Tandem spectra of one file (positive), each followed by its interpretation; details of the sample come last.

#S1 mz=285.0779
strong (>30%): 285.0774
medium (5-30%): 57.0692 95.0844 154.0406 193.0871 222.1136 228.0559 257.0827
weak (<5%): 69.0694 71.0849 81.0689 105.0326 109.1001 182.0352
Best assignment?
Likely formula C16H13ClN2O ([M+H]+, ion C16H14ClN2O+). Likely class: Benzodiazepines. Confidence 0.98. It comes off at 12.6 min.
Assigned peaks: m/z 285.0774 C16H14ClN2O+ (precursor) | m/z 257.0827 C15H14ClN2+ (CO lost) | m/z 228.0559 C14H11ClN+ (C2H3NO lost) | m/z 222.1136 C15H14N2+• | m/z 193.0871 C14H11N+• | m/z 182.0352 C9H9ClNO+ | m/z 154.0406 C8H9ClN+ | m/z 105.0326 C7H5O+ | m/z 81.0689 C6H9+ | m/z 69.0694 C5H9+ | m/z 57.0692 C4H9+

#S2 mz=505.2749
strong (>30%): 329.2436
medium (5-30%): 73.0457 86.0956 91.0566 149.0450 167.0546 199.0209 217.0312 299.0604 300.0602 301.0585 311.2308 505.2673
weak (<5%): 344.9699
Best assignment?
Likely formula C26H42O8 ([M+Na]+, ion C26H42NaO8+). Confidence 0.92. It comes off at 12.7 min.
Assigned peaks: m/z 505.2673 C26H42NaO8+ (precursor) | m/z 329.2436 C20H34NaO2+ | m/z 167.0546 C5H11O6+

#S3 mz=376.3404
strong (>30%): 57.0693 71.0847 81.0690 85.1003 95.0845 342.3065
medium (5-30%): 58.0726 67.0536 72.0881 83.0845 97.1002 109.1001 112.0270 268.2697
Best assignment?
[M+NH4]+ of MG 18:0, C21H42O4. Confidence 0.90. It comes off at 14.2 min.
Assigned peaks: m/z 109.1001 C8H13+ | m/z 97.1002 C7H13+ | m/z 95.0845 C7H11+ | m/z 85.1003 C6H13+ | m/z 83.0845 C6H11+ | m/z 81.0690 C6H9+ | m/z 71.0847 C5H11+ | m/z 67.0536 C5H7+ | m/z 57.0693 C4H9+

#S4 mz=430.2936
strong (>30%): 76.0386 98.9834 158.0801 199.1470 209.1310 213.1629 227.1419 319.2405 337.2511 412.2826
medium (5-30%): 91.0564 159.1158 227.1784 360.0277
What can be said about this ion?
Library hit: glycocholic acid; C26H43NO6; [M+H-2H2O]+; CC(CCC(=O)NCC(=O)O)C1CCC2C3C(O)CC4CC(O)CCC4(C)C3CC(O)C12C. Class: Lipids and lipid-like molecules / Steroids and steroid derivatives. It comes off at 12.6 min.
Assigned peaks: m/z 412.2826 C26H38NO3+ (H2O lost) | m/z 337.2511 C24H33O+ (C2H7NO3 lost) | m/z 319.2405 C24H31+ | m/z 227.1784 C17H23+ | m/z 227.1419 C16H19O+ | m/z 213.1629 C16H21+ | m/z 209.1310 C16H17+ | m/z 199.1470 C15H19+ | m/z 159.1158 C12H15+ | m/z 158.0801 C7H12NO3+ | m/z 76.0386 C2H6NO2+

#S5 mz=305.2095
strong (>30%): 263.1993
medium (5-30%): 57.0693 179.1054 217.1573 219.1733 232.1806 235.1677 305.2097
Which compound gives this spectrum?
Ion formula C19H29O3+; adduct and structure open. Confidence 1.00. It comes off at 12.8 min.
Assigned peaks: m/z 305.2097 C19H29O3+ (precursor) | m/z 263.1993 C17H27O2+ (C2H2O lost) | m/z 235.1677 C15H23O2+ (C4H6O lost) | m/z 219.1733 C15H23O+ (C4H6O2 lost) | m/z 217.1573 C15H21O+ (C4H8O2 lost) | m/z 179.1054 C11H15O2+ | m/z 57.0693 C4H9+

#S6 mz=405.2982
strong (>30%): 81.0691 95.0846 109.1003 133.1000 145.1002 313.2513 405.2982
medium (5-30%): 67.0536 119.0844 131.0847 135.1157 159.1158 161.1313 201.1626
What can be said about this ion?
Ion formula C25H41O4+; adduct and structure open. Likely class: Glycerolipids. Confidence 1.00. It comes off at 13.5 min.
Assigned peaks: m/z 405.2982 C25H41O4+ (precursor) | m/z 313.2513 C22H33O+ (C3H8O3 lost) | m/z 201.1626 C15H21+ | m/z 161.1313 C12H17+ | m/z 159.1158 C12H15+ | m/z 145.1002 C11H13+ | m/z 135.1157 C10H15+ | m/z 133.1000 C10H13+ | m/z 131.0847 C10H11+ | m/z 119.0844 C9H11+ | m/z 109.1003 C8H13+ | m/z 95.0846 C7H11+ | m/z 81.0691 C6H9+ | m/z 67.0536 C5H7+

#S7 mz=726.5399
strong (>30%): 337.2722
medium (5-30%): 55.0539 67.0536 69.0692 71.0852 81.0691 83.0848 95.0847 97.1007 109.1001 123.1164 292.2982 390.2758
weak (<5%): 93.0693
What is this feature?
Likely formula C41H76NO7P ([M+H]+, ion C41H77NO7P+). Likely class: Glycerophospholipids. Confidence 0.95. It comes off at 14.8 min.
Assigned peaks: m/z 390.2758 C27H36NO+ | m/z 337.2722 C21H37O3+ | m/z 292.2982 C20H38N+ | m/z 123.1164 C9H15+ | m/z 109.1001 C8H13+ | m/z 97.1007 C7H13+ | m/z 95.0847 C7H11+ | m/z 93.0693 C7H9+ | m/z 83.0848 C6H11+ | m/z 81.0691 C6H9+ | m/z 71.0852 C5H11+ | m/z 69.0692 C5H9+ | m/z 67.0536 C5H7+ | m/z 55.0539 C4H7+

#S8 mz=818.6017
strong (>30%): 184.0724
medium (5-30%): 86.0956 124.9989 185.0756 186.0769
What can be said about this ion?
Likely formula C48H84NO7P ([M+H]+, ion C48H85NO7P+). Likely class: Glycerophospholipids. Confidence 0.91. It comes off at 14.4 min.
Assigned peaks: m/z 184.0724 C5H15NO4P+ | m/z 124.9989 C2H6O4P+ | m/z 86.0956 C5H12N+

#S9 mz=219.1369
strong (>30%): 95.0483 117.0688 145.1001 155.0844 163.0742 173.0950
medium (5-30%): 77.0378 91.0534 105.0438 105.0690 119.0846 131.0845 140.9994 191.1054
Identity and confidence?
Ion formula C14H19O2+; adduct and structure open. Confidence 1.00. It comes off at 12.6 min.
Assigned peaks: m/z 191.1054 C12H15O2+ (C2H4 lost) | m/z 173.0950 C12H13O+ (C2H6O lost) | m/z 163.0742 C10H11O2+ (C4H8 lost) | m/z 155.0844 C12H11+ (C2H8O2 lost) | m/z 145.1001 C11H13+ (C3H6O2 lost) | m/z 131.0845 C10H11+ (C4H8O2 lost) | m/z 119.0846 C9H11+ | m/z 117.0688 C9H9+ | m/z 105.0690 C8H9+ | m/z 95.0483 C6H7O+ | m/z 91.0534 C7H7+ | m/z 77.0378 C6H5+

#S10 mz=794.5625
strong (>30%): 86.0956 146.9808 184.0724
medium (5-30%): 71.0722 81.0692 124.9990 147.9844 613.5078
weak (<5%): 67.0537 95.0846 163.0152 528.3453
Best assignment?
Ion formula C43H82NNaO8P+; adduct and structure open. Likely class: Glycerophospholipids. Another ion of the same compound would help confirm this. Confidence 0.94. It comes off at 13.8 min.
Assigned peaks: m/z 146.9808 C2H5NaO4P+ | m/z 95.0846 C7H11+ | m/z 86.0956 C5H12N+ | m/z 81.0692 C6H9+ | m/z 67.0537 C5H7+

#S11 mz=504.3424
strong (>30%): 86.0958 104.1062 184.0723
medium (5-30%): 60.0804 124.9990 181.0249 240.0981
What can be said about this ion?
Likely formula C26H50NO6P ([M+H]+, ion C26H51NO6P+). Likely class: Glycerophospholipids. Confidence 0.94. It comes off at 13.4 min.
Assigned peaks: m/z 240.0981 C8H19NO5P+ | m/z 184.0723 C5H15NO4P+ | m/z 181.0249 C5H10O5P+ | m/z 124.9990 C2H6O4P+ | m/z 104.1062 C5H14NO+ | m/z 86.0958 C5H12N+ | m/z 60.0804 C3H10N+

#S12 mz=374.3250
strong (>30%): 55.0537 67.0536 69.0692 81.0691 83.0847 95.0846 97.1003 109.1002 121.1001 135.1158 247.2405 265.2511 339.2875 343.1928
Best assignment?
Level 3: C21H40O4 | [M+NH4]+ | MG 18:1 or isomer. Class: monoacylglycerol. It comes off at 13.7 min.
Assigned peaks: m/z 339.2875 C21H39O3+ (H2O + NH3 lost) | m/z 265.2511 C18H33O+ | m/z 247.2405 C18H31+ | m/z 135.1158 C10H15+ | m/z 121.1001 C9H13+ | m/z 109.1002 C8H13+ | m/z 97.1003 C7H13+ | m/z 95.0846 C7H11+ | m/z 83.0847 C6H11+ | m/z 81.0691 C6H9+

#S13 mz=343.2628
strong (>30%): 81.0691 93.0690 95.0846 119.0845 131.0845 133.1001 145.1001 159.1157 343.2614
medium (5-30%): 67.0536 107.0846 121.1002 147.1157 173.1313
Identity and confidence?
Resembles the [M+H]+ spectrum of FA 22:6 (m/z 329.2475); the precursor differs by +CH2. Ion C23H35O2+, neutral C23H34O2. Suggests one more CH2 (methylated form or homolog). Treat the relationship as a lead only. It comes off at 14.4 min.
Assigned peaks: m/z 343.2614 C23H35O2+ (precursor) | m/z 173.1313 C13H17+ | m/z 159.1157 C12H15+ | m/z 147.1157 C11H15+ | m/z 145.1001 C11H13+ | m/z 133.1001 C10H13+ | m/z 131.0845 C10H11+ | m/z 121.1002 C9H13+ | m/z 119.0845 C9H11+ | m/z 107.0846 C8H11+ | m/z 95.0846 C7H11+ | m/z 93.0690 C7H9+ | m/z 81.0691 C6H9+ | m/z 67.0536 C5H7+

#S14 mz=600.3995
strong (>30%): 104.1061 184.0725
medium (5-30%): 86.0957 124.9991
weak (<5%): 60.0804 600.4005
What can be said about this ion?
Level 3: LPC 24:4 | C32H58NO7P | [M+H]+. It comes off at 13.7 min.
Assigned peaks: m/z 600.4005 C32H59NO7P+ (precursor) | m/z 184.0725 C5H15NO4P+ | m/z 124.9991 C2H6O4P+ | m/z 104.1061 C5H14NO+ | m/z 86.0957 C5H12N+ | m/z 60.0804 C3H10N+

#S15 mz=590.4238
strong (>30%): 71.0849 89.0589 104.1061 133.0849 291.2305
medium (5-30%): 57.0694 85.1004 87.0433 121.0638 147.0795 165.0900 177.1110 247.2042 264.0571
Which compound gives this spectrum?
Ion formula C31H60NO9+; adduct and structure open. Likely class: Phenol ethers. Confidence 1.00. It comes off at 13.2 min.
Assigned peaks: m/z 291.2305 C19H31O2+ | m/z 247.2042 C17H27O+ | m/z 165.0900 C10H13O2+ | m/z 147.0795 C10H11O+ | m/z 121.0638 C8H9O+ | m/z 87.0433 C4H7O2+ | m/z 85.1004 C6H13+ | m/z 71.0849 C5H11+ | m/z 57.0694 C4H9+

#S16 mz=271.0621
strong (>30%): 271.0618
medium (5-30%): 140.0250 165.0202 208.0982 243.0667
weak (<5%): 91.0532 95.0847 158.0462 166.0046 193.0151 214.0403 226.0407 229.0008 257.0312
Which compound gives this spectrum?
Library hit: Nordiazepam; C15H11ClN2O; [M+H]+; O=C1CN=C(c2ccccc2)c2cc(Cl)ccc2N1. Belongs to Benzodiazepines. It comes off at 12.6 min.
Assigned peaks: m/z 271.0618 C15H12ClN2O+ (precursor) | m/z 243.0667 C14H12ClN2+ (CO lost) | m/z 226.0407 C14H9ClN+ (CH3NO lost) | m/z 214.0403 C13H9ClN+ (C2H3NO lost) | m/z 208.0982 C14H12N2+• | m/z 193.0151 C9H6ClN2O+ (C6H6 lost) | m/z 166.0046 C8H5ClNO+ | m/z 165.0202 C8H6ClN2+ | m/z 158.0462 C9H6N2O+• | m/z 140.0250 C7H7ClN+ | m/z 91.0532 C7H7+

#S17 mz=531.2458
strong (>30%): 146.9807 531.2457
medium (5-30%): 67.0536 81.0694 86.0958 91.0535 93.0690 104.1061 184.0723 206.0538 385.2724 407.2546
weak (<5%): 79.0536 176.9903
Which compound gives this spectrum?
Ion formula C27H41NaO7P+; adduct and structure open. Another ion of the same compound would help confirm this. Confidence 0.94. It comes off at 13.0 min.
Assigned peaks: m/z 531.2457 C27H41NaO7P+ (precursor) | m/z 206.0538 C9H11NaO4+• | m/z 176.9903 C3H7NaO5P+ | m/z 146.9807 C2H5NaO4P+ | m/z 93.0690 C7H9+ | m/z 91.0535 C7H7+ | m/z 81.0694 C6H9+ | m/z 79.0536 C6H7+ | m/z 67.0536 C5H7+

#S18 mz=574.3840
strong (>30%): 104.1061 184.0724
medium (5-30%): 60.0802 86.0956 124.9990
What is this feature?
Likely formula C30H56NO7P ([M+H]+, ion C30H57NO7P+). Likely class: Glycerophospholipids. Confidence 0.98. It comes off at 13.6 min.
Assigned peaks: m/z 184.0724 C5H15NO4P+ | m/z 124.9990 C2H6O4P+ | m/z 104.1061 C5H14NO+ | m/z 86.0956 C5H12N+ | m/z 60.0802 C3H10N+

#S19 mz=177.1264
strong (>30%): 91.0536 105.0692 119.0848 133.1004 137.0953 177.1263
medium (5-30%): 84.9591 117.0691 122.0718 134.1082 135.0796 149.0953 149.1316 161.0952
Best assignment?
Ion formula C12H17O+; adduct and structure open. Confidence 0.98. It comes off at 13.3 min.
Assigned peaks: m/z 177.1263 C12H17O+ (precursor) | m/z 161.0952 C11H13O+ (CH4 lost) | m/z 149.1316 C11H17+ (CO lost) | m/z 149.0953 C10H13O+ (C2H4 lost) | m/z 137.0953 C9H13O+ (C3H4 lost) | m/z 135.0796 C9H11O+ (C3H6 lost) | m/z 134.1082 C10H14+• | m/z 133.1004 C10H13+ (C2H4O lost) | m/z 122.0718 C8H10O+• | m/z 119.0848 C9H11+ (C3H6O lost) | m/z 117.0691 C9H9+ (C3H8O lost) | m/z 105.0692 C8H9+ (C4H8O lost) | m/z 91.0536 C7H7+ (C5H10O lost)

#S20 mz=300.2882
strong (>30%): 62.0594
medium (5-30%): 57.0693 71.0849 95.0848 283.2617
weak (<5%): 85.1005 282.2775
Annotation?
Putatively Palmitoylethanolamide (C18H37NO2, [M+H]+): CCCCCCCCCCCCCCCC(=O)NCCO Lipid shorthand: NAE 16:0. Branching and double-bond position are not determined by this spectrum. (Organic acids and derivatives / Carboximidic acids and derivatives). It comes off at 13.5 min.
Assigned peaks: m/z 283.2617 C18H35O2+ (NH3 lost) | m/z 282.2775 C18H36NO+ (H2O lost) | m/z 95.0848 C7H11+ | m/z 85.1005 C6H13+ | m/z 71.0849 C5H11+ | m/z 62.0594 C2H8NO+ | m/z 57.0693 C4H9+

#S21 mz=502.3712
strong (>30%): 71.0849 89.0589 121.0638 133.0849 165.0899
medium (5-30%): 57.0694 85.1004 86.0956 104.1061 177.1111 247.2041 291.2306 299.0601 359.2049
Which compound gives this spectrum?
Ion formula C27H52NO7+; adduct and structure open. Likely class: Benzene and substituted derivatives. Confidence 1.00. It comes off at 13.2 min.
Assigned peaks: m/z 359.2049 C18H31O7+ | m/z 247.2041 C17H27O+ | m/z 165.0899 C10H13O2+ | m/z 121.0638 C8H9O+ | m/z 85.1004 C6H13+ | m/z 71.0849 C5H11+ | m/z 57.0694 C4H9+

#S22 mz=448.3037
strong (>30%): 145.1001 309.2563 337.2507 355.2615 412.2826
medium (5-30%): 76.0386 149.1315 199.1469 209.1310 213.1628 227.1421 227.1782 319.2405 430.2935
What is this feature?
Ion formula C26H42NO5+; adduct and structure open. Likely class: Steroids and steroid derivatives. Confidence 1.00. It comes off at 12.6 min.
Assigned peaks: m/z 412.2826 C26H38NO3+ (2 H2O lost) | m/z 355.2615 C24H35O2+ (C2H7NO3 lost) | m/z 337.2507 C24H33O+ | m/z 319.2405 C24H31+ | m/z 309.2563 C23H33+ | m/z 227.1782 C17H23+ | m/z 227.1421 C16H19O+ | m/z 213.1628 C16H21+ | m/z 209.1310 C16H17+ | m/z 199.1469 C15H19+ | m/z 149.1315 C11H17+ | m/z 145.1001 C11H13+ | m/z 76.0386 C2H6NO2+

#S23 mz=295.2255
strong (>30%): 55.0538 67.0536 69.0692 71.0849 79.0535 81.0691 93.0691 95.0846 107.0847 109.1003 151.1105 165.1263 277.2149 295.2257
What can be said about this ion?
Ion formula C18H31O3+; adduct and structure open. Confidence 1.00. It comes off at 12.6 min.
Assigned peaks: m/z 295.2257 C18H31O3+ (precursor) | m/z 277.2149 C18H29O2+ (H2O lost) | m/z 165.1263 C11H17O+ | m/z 151.1105 C10H15O+ | m/z 109.1003 C8H13+ | m/z 107.0847 C8H11+ | m/z 95.0846 C7H11+ | m/z 93.0691 C7H9+ | m/z 81.0691 C6H9+ | m/z 79.0535 C6H7+ | m/z 71.0849 C5H11+ | m/z 69.0692 C5H9+ | m/z 67.0536 C5H7+ | m/z 55.0538 C4H7+

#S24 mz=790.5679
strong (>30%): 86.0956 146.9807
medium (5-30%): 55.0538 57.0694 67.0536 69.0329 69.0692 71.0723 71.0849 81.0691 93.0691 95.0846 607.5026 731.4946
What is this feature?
Ion formula C44H82NNaO7P+; adduct and structure open. Likely class: Glycerophospholipids. Another ion of the same compound would help confirm this. Confidence 0.91. It comes off at 14.7 min.
Assigned peaks: m/z 731.4946 C41H73NaO7P+ (C3H9N lost) | m/z 146.9807 C2H5NaO4P+ | m/z 95.0846 C7H11+ | m/z 93.0691 C7H9+ | m/z 86.0956 C5H12N+ | m/z 81.0691 C6H9+ | m/z 71.0849 C5H11+ | m/z 69.0692 C5H9+ | m/z 69.0329 C4H5O+ | m/z 67.0536 C5H7+ | m/z 57.0694 C4H9+ | m/z 55.0538 C4H7+

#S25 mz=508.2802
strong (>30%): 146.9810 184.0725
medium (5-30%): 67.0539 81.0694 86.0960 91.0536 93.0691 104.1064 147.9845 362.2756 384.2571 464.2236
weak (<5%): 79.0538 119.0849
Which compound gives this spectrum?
Ion formula C27H43NO6P+; adduct and structure open. Another ion of the same compound would help confirm this. Confidence 0.91. It comes off at 13.0 min.
Assigned peaks: m/z 184.0725 C5H15NO4P+ | m/z 119.0849 C9H11+ | m/z 104.1064 C5H14NO+ | m/z 93.0691 C7H9+ | m/z 91.0536 C7H7+ | m/z 86.0960 C5H12N+ | m/z 81.0694 C6H9+ | m/z 79.0538 C6H7+ | m/z 67.0539 C5H7+

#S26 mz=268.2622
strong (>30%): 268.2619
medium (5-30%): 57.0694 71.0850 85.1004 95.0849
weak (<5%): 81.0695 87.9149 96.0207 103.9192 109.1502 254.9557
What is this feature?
Ion formula C17H34NO+; adduct and structure open. Confidence 0.97. It comes off at 12.7 min.
Assigned peaks: m/z 268.2619 C17H34NO+ (precursor) | m/z 95.0849 C7H11+ | m/z 85.1004 C6H13+ | m/z 81.0695 C6H9+ | m/z 71.0850 C5H11+ | m/z 57.0694 C4H9+

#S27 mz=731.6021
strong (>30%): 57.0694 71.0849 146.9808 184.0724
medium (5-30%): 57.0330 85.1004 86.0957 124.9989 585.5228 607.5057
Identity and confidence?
Ion formula C41H84N2O6P+; adduct and structure open. Likely class: Sphingolipids. Confidence 1.00. It comes off at 14.3 min.
Assigned peaks: m/z 184.0724 C5H15NO4P+ | m/z 124.9989 C2H6O4P+ | m/z 86.0957 C5H12N+ | m/z 85.1004 C6H13+ | m/z 71.0849 C5H11+ | m/z 57.0694 C4H9+ | m/z 57.0330 C3H5O+

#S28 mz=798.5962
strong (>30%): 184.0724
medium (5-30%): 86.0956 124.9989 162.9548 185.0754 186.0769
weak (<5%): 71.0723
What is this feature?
Ion formula probably C45H85NO8P+. It comes off at 14.7 min.
Assigned peaks: m/z 184.0724 C5H15NO4P+ | m/z 124.9989 C2H6O4P+ | m/z 86.0956 C5H12N+

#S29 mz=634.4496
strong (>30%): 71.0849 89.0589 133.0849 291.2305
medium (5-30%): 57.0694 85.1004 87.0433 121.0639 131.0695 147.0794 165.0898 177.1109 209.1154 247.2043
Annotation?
Level 2: Nonoxynol-9 | C33H60O10 | [M+NH4]+ | C(COCCOc1ccc(CCCCCCCCC)cc1)OCCOCCOCCOCCOCCOCCOCCO. Compound class: Benzenoids / Phenol ethers. It comes off at 13.2 min.
Assigned peaks: m/z 291.2305 C19H31O2+ | m/z 247.2043 C17H27O+ | m/z 209.1154 C12H17O3+ | m/z 177.1109 C8H17O4+ | m/z 165.0898 C10H13O2+ | m/z 147.0794 C10H11O+ | m/z 133.0849 C6H13O3+ | m/z 131.0695 C6H11O3+ | m/z 121.0639 C8H9O+ | m/z 89.0589 C4H9O2+ | m/z 87.0433 C4H7O2+ | m/z 85.1004 C6H13+ | m/z 71.0849 C5H11+ | m/z 57.0694 C4H9+

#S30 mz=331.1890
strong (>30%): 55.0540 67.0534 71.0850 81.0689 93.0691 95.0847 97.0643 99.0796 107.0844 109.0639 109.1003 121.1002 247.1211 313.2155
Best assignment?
Ion formula C20H27O4+; adduct and structure open. Confidence 0.98. It comes off at 12.7 min.
Assigned peaks: m/z 121.1002 C9H13+ | m/z 109.1003 C8H13+ | m/z 109.0639 C7H9O+ | m/z 107.0844 C8H11+ | m/z 99.0796 C6H11O+ | m/z 97.0643 C6H9O+ | m/z 95.0847 C7H11+ | m/z 93.0691 C7H9+ | m/z 81.0689 C6H9+ | m/z 71.0850 C5H11+ | m/z 67.0534 C5H7+ | m/z 55.0540 C4H7+

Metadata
Organism or sample type: Homo sapiens
MS platform: Orbitrap Fusion Lumos
Sample metadata: extract: cold ethanol protein precipitation; material: plasma (NIST SRM 1950); method: C18 HSS T3, positive mode
Study: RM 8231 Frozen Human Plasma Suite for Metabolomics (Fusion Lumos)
